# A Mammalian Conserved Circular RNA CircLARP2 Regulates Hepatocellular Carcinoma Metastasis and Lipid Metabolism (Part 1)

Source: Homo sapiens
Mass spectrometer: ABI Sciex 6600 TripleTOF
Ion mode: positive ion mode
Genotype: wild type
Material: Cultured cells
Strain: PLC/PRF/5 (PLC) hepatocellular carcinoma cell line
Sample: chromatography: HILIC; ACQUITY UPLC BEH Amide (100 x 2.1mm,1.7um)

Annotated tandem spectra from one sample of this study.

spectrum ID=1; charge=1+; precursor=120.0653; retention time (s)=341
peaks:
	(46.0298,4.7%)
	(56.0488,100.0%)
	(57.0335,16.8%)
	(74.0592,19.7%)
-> Putatively threonine (C4H9NO3, [M+H]+): CC(O)C(N)C(=O)O.
Peaks:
74.0592: C3H8NO+ (CH2O2 lost)
57.0335: C3H5O+ (CH5NO2 lost)
56.0488: C3H6N+ (CH2O2 + H2O lost)
46.0298: CH4NO+ (C3H6O2 lost)

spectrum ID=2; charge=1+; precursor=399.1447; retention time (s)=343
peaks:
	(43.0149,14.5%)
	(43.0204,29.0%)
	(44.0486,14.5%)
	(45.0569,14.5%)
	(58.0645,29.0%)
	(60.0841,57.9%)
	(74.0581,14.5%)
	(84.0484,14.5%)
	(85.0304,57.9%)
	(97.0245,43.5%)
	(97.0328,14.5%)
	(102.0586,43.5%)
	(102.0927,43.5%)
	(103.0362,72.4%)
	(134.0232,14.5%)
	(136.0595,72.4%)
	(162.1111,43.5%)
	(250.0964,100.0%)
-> Ion formula C15H23N6O5S+; adduct and structure open. Class: 5'-deoxyribonucleosides.
Peaks:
250.0964: C7H16N5O3S+
136.0595: C4H10NO4+
134.0232: C7H4NO2+
58.0645: C3H8N+
44.0486: C2H6N+

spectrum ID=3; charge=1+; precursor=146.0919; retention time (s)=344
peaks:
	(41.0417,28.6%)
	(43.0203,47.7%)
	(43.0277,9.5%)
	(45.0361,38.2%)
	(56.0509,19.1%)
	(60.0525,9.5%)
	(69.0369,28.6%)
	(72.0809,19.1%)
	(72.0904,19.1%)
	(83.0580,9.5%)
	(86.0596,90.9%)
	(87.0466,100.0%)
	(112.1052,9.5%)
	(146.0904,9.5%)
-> Putatively 4-guanidinobutanoic acid (C5H11N3O2, [M+H]+): C(N)(N)=NCCCC(=O)O.
Peaks:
86.0596: C4H8NO+ (CH4N2O lost)

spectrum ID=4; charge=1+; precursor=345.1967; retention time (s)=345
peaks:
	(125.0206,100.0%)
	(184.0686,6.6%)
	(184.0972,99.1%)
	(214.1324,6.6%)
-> Ion formula C14H30N2NaO6+; adduct and structure open. Another ion of the same compound would help confirm this.
Peaks:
184.0972: C9H14NO3+

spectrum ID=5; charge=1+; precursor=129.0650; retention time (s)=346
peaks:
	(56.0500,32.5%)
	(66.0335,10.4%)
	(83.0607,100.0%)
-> Ion formula C5H9N2O2+; adduct and structure open.
Peaks:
83.0607: C4H7N2+ (CH2O2 lost)
66.0335: C4H4N+ (CH5NO2 lost)
56.0500: C3H6N+ (C2H3NO2 lost)
Ranked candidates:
30% Glutamine, NC(=O)CCC(N)C(=O)O as [M+H-H2O]+
17% 2-Amino-4-cyanobutanoic acid, N#CCCC(N)C(=O)O as [M+H]+
6% 5-amino-3,4-dihydro-2H-pyrrole-2-carboxylic acid, NC1=NC(C(=O)O)CC1 as [M+H]+
47% not listed
